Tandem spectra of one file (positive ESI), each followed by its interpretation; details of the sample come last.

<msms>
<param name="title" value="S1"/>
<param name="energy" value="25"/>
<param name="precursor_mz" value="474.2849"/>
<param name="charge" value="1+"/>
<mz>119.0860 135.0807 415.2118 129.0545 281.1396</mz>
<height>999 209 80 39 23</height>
<annotation>"C9H11+" "C9H11O+" "" "" ""</annotation>
</msms>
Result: Composition C27H40NO6+; not identified further. Confidence 0.91. RT 56 s.

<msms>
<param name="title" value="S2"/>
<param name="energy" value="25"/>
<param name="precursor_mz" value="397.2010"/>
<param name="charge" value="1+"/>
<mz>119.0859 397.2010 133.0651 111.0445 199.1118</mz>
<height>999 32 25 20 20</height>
<annotation>"C9H11+" "C24H29O5+ precursor" "" "" ""</annotation>
</msms>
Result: Composition C24H29O5+; not identified further. Confidence 0.96. RT 64 s.

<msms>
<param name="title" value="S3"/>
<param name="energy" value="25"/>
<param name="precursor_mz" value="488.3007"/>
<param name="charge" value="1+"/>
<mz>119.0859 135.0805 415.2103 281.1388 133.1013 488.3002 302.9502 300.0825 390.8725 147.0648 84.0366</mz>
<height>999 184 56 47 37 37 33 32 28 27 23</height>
<annotation>"C9H11+" "C9H11O+" "" "" "" "C28H42NO6+ precursor" "" "" "" "" ""</annotation>
</msms>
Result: Composition C28H42NO6+; not identified further. Confidence 0.96. RT 71 s.

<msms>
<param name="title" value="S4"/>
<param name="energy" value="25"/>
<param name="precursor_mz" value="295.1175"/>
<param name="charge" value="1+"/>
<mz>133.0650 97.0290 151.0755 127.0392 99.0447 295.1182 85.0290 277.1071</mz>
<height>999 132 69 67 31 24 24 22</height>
<annotation>"C9H9O+" "C5H5O2+" "C9H11O2+" "C6H7O3+" "" "C15H19O6+ precursor" "" ""</annotation>
</msms>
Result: Composition C15H19O6+; not identified further. Confidence 1.00. RT 64 s.

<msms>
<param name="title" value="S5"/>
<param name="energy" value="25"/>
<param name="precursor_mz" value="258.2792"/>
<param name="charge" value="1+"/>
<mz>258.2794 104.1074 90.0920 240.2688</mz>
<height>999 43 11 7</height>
<annotation>"C16H36NO+ precursor" "C5H14NO+" "C4H12NO+" "C16H34N+ (loss of H2O)"</annotation>
</msms>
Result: Composition C16H36NO+; not identified further. Confidence 0.98. RT 68 s.

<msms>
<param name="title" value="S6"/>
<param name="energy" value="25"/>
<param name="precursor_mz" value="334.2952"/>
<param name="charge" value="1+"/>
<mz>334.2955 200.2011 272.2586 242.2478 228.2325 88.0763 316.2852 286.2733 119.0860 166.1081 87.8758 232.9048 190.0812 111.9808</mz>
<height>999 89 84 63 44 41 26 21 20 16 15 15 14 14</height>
<annotation>"C18H40NO4+ precursor" "C12H26NO+" "" "" "C14H30NO+" "C4H10NO+" "C18H38NO3+ (loss of H2O)" "" "C9H11+" "C6H16NO4+" "" "" "" ""</annotation>
</msms>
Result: Composition C18H40NO4+; not identified further. Confidence 0.99. RT 61 s.
Candidates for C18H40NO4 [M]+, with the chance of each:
CCCCCCCCCCCC[N+](CCO)(CCO)CC(O)O (in silico) 11%
CCCCCCCCCCCC[N+](CO)(CCO)CC(O)CO (in silico) 3%
CCCCCCCCCCCC[N+](CCO)(CCO)OCCO (in silico) 3%
not listed 83%

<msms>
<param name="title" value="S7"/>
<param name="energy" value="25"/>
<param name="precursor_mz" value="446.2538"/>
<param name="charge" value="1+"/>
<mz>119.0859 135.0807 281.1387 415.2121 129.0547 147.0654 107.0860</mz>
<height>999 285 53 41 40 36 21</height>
<annotation>"C9H11+" "C9H11O+" "" "" "C6H9O3+" "" ""</annotation>
</msms>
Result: C25H36NO6+; most likely C25H32O6 as [M+NH4]+. No structure assigned. Confidence 0.90. RT 72 s.
Candidates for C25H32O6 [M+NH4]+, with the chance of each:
Cc1ccc(C2OC(C(O)CO)C3OC(c4ccc(C)c(C)c4)OC(C)C3O2)cc1C 13%
Cc1ccc(C2OC3COC(c4ccc(C(C)C)cc4)OC3C(C(O)CO)O2)cc1C 9%
Cc1ccc(C2OCC3OC(c4ccc(C(C)C)cc4)OC(C(O)CO)C3O2)cc1C 5%
not listed 73%

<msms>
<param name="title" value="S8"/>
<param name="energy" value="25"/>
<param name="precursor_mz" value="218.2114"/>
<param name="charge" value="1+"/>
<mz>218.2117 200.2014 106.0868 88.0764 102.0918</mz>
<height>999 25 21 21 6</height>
<annotation>"C12H28NO2+ precursor" "C12H26NO+ (loss of H2O)" "" "" ""</annotation>
</msms>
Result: Composition C12H28NO2+; not identified further. Confidence 1.00. RT 56 s.

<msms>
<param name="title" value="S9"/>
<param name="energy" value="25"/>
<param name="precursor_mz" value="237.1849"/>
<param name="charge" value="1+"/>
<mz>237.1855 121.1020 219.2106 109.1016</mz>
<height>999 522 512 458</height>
<annotation>"C15H25O2+ precursor" "C9H13+" "" "C8H13+"</annotation>
</msms>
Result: Composition C15H25O2+; not identified further. Confidence 0.95. RT 17 s.
Candidates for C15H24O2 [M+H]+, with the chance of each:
CC1=CCCC2(C)C(OC=O)C(C)CCC12C 12%
C=C(C)C(=O)OCC1CC2CCC1(C)C2(C)C 4%
not listed 84%

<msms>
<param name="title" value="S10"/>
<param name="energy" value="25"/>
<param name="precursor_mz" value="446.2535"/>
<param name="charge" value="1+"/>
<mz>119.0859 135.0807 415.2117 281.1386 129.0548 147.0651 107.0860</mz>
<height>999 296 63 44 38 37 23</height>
<annotation>"C9H11+" "C9H11O+" "" "" "" "" ""</annotation>
</msms>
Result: C25H36NO6+; most likely C25H32O6 as [M+NH4]+. No structure assigned. Confidence 0.90. RT 65 s.
Candidates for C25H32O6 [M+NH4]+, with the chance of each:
Cc1ccc(C2OC(C(O)CO)C3OC(c4ccc(C)c(C)c4)OC(C)C3O2)cc1C 13%
Cc1ccc(C2OC3COC(c4ccc(C(C)C)cc4)OC3C(C(O)CO)O2)cc1C 9%
Cc1ccc(C2OCC3OC(c4ccc(C(C)C)cc4)OC(C(O)CO)C3O2)cc1C 5%
not listed 73%

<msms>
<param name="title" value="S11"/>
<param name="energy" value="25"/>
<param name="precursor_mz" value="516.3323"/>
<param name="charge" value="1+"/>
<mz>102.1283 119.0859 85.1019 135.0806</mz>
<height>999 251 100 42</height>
<annotation>"C6H16N+" "C9H11+" "C6H13+" "C9H11O+"</annotation>
</msms>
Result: Precursor ion composition C30H46NO6+; no structure assigned. RT 71 s.

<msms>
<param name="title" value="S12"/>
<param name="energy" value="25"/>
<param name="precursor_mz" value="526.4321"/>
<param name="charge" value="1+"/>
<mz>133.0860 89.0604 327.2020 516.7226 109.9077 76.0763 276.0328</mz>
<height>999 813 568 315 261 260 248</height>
<annotation>"" "" "C14H31O8+" "" "" "" ""</annotation>
</msms>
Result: Composition C27H60NO8+; not identified further. Likely class: Organooxygen compounds. Confidence 0.97. RT 32 s.

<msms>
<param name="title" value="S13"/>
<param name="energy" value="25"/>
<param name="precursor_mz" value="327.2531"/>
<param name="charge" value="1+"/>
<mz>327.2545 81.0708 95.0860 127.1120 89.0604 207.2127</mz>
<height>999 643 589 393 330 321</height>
<annotation>"C19H35O4+ precursor" "C6H9+" "C7H11+" "C8H15O+" "" "C15H27+"</annotation>
</msms>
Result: C19H35O4+; most likely C19H34O4 as [M+H]+. No structure assigned. Confidence 0.82. RT 20 s.

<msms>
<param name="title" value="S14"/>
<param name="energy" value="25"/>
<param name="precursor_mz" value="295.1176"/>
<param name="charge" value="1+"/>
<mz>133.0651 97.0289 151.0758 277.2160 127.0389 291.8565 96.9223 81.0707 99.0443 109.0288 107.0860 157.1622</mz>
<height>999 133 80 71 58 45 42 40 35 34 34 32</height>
<annotation>"C9H9O+" "C5H5O2+" "C9H11O2+" "" "C6H7O3+" "" "" "" "" "" "" ""</annotation>
</msms>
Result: Composition C15H19O6+; not identified further. Confidence 1.00. RT 71 s.

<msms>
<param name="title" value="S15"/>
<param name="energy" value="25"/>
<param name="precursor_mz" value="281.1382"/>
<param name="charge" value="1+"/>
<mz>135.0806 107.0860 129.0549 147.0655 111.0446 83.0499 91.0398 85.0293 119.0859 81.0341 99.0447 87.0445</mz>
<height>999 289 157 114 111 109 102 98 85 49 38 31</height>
<annotation>"C9H11O+" "C8H11+" "C6H9O3+" "C6H11O4+" "C6H7O2+" "C5H7O+" "C3H7O3+" "C4H5O2+" "C9H11+" "C5H5O+" "" ""</annotation>
</msms>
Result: Composition C15H21O5+; not identified further. Confidence 0.99. RT 71 s.
Candidates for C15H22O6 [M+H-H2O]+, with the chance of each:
Cc1ccc(C2OC(CO)C(O)C(C(O)CO)O2)cc1C 9%
Cc1ccc(C2OCC(O)C(C(O)C(O)CO)O2)c(C)c1 5%
not listed 86%

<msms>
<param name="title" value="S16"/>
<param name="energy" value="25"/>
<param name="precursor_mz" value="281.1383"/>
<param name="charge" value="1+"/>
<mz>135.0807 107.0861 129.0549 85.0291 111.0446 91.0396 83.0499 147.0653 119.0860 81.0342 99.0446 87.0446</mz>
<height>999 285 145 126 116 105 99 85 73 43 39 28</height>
<annotation>"C9H11O+" "C8H11+" "C6H9O3+" "C4H5O2+" "C6H7O2+" "C3H7O3+" "C5H7O+" "C6H11O4+" "C9H11+" "C5H5O+" "" ""</annotation>
</msms>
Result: Composition C15H21O5+; not identified further. Confidence 0.99. RT 64 s.
Candidates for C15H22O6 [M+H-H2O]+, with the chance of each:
Cc1ccc(C2OC(CO)C(O)C(C(O)CO)O2)cc1C 9%
Cc1ccc(C2OCC(O)C(C(O)C(O)CO)O2)c(C)c1 5%
not listed 86%

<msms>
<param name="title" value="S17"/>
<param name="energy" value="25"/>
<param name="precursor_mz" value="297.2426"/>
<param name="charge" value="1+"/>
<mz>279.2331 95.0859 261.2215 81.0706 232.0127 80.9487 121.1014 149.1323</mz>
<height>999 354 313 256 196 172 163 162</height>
<annotation>"C18H31O2+ (loss of H2O)" "C7H11+" "" "C6H9+" "" "" "C9H13+" "C11H17+"</annotation>
</msms>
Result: Composition C18H33O3+; not identified further. Confidence 1.00. RT 36 s.

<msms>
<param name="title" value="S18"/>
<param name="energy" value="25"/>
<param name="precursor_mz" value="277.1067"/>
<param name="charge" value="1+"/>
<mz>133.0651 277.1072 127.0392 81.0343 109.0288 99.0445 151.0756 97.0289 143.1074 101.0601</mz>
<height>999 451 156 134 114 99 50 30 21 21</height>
<annotation>"C9H9O+" "C15H17O5+ precursor" "C6H7O3+" "C5H5O+" "C6H5O2+" "C5H7O2+" "C9H11O2+" "" "" ""</annotation>
</msms>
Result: Composition C15H17O5+; not identified further. Confidence 0.99. RT 55 s.

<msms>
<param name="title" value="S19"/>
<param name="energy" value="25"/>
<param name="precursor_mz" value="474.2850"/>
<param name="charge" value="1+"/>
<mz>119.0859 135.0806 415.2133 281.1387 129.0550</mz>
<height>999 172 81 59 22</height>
<annotation>"C9H11+" "C9H11O+" "C24H31O6+ (loss of C3H9N)" "" ""</annotation>
</msms>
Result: Composition C27H40NO6+; not identified further. Confidence 0.91. RT 70 s.

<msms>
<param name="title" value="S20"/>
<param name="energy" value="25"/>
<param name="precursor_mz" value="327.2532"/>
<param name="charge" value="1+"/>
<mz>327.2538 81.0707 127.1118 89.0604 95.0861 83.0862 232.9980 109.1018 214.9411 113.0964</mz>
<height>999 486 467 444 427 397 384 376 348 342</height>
<annotation>"C19H35O4+ precursor" "C6H9+" "C8H15O+" "" "C7H11+" "C6H11+" "" "C8H13+" "" "C7H13O+"</annotation>
</msms>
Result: Composition C19H35O4+; not identified further. Confidence 1.00. RT 36 s.

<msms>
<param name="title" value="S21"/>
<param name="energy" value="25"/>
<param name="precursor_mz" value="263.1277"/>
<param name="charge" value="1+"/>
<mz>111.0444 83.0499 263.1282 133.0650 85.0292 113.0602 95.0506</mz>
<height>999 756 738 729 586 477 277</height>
<annotation>"C6H7O2+" "C5H7O+" "C15H19O4+ precursor" "C9H9O+" "C4H5O2+" "C6H9O2+" "C6H7O+"</annotation>
</msms>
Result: Composition C15H19O4+; not identified further. Confidence 0.99. RT 70 s.

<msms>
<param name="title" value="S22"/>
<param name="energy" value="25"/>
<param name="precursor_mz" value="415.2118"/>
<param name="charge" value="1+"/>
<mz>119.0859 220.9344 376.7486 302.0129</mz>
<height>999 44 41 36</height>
<annotation>"C9H11+" "" "" ""</annotation>
</msms>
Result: Composition C24H31O6+; not identified further. Confidence 0.91. RT 28 s.
Candidates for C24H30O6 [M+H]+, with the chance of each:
Dimethyldibenzylidene sorbitol, Cc1ccc(C2OC3COC(c4ccc(C)c(C)c4)OC3C(C(O)CO)O2)cc1C 28%
CCc1ccc(C2OC3COC(c4ccc(CC)cc4)OC3C(C(O)CO)O2)cc1 7%
not listed 65%

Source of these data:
Source: Homo sapiens
MS platform: Thermo Q Exactive Orbitrap
Sample metadata: blank injection
Strain: RCC4
Medium: DMEM with 10% fetal bovine serum
Genotype: control shRNA (shNC)
Extract: methanol-chloroform lipid extraction
Method: positive ion mode
Material: renal cancer cells
Data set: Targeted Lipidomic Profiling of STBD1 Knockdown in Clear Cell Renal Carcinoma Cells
